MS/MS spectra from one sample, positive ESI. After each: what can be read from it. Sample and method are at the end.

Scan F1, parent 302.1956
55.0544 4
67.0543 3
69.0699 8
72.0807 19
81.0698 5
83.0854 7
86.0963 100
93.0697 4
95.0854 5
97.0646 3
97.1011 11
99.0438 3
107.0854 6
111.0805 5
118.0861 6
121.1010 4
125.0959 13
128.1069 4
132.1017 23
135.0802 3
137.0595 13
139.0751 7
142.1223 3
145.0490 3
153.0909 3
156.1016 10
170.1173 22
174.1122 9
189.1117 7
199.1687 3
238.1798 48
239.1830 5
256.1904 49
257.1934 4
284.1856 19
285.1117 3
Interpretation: Likely formula C15H27NO5 ([M+H]+, ion C15H28NO5+). Class: Carboxylic acids and derivatives. Retention 249 s.
Chance of each structure for C15H27NO5 [M+H]+: 9-[[(1S)-1-carboxy-3-methylbutyl]amino]-9-oxononanoic acid, CC(C)CC(NC(=O)CCCCCCCC(=O)O)C(=O)O (in silico) 0.12 | CCC(C)C(NC(=O)CCCCCCCC(=O)O)C(=O)O (in silico) 0.03 | not listed 0.85

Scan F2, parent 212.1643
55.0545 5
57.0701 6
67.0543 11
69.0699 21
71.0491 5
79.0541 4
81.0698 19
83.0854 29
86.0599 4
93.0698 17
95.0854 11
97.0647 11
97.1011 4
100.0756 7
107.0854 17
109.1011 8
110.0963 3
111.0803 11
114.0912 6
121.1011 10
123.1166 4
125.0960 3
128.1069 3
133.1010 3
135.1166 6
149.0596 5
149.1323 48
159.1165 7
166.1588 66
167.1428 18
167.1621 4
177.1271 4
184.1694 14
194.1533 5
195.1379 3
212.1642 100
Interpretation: Level 3: related to the [M+H-H2O]+ ion of Dodecanedioic acid, O=C(O)CCCCCCCCCCC(=O)O, with +HN -O (-0.9840 Da). Ion formula C12H22NO2+. The scaffold is a hypothesis. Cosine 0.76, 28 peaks. Retention 249 s.

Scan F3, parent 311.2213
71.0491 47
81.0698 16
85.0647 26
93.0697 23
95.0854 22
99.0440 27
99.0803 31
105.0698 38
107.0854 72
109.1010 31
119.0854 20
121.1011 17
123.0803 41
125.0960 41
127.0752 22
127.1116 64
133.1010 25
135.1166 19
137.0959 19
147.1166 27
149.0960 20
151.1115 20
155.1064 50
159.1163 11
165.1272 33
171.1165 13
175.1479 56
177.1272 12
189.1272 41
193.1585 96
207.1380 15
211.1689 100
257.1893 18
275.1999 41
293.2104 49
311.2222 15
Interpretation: Composition C18H31O4+; not identified further. Retention 249 s.

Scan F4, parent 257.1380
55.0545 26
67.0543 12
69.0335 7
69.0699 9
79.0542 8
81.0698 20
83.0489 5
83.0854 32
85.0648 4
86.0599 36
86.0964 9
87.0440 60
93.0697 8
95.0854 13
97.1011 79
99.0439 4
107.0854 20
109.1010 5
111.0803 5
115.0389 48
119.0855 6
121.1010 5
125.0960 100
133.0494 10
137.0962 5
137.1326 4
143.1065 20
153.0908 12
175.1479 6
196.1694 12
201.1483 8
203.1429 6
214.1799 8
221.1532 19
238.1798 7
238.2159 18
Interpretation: Composition C13H21O5+; not identified further. Retention 250 s.

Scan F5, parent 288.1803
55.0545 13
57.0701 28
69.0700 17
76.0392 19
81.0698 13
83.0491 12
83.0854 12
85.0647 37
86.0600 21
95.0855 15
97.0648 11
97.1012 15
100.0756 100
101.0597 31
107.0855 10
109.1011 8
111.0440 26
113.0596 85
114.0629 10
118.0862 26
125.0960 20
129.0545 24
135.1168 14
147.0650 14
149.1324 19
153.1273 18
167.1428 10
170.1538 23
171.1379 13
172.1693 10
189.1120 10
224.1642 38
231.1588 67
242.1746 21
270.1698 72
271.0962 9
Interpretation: Likely formula C14H25NO5 ([M+H]+, ion C14H26NO5+). Class: Carboxylic acids and derivatives. Retention 250 s.
Chance of each structure for C14H25NO5 [M+H]+: O=C(O)CCCCCCCCCCC(=O)NCC(=O)O (in silico) 0.18 | not listed 0.82

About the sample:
Source given for the study: built environment
MS platform: Q Exactive
Sample metadata: method: C18 positive ESI Q Exactive Plus; surface location: stair_handrail; extract: 50% ethanol; material: metal surface swab; setting: research building
Data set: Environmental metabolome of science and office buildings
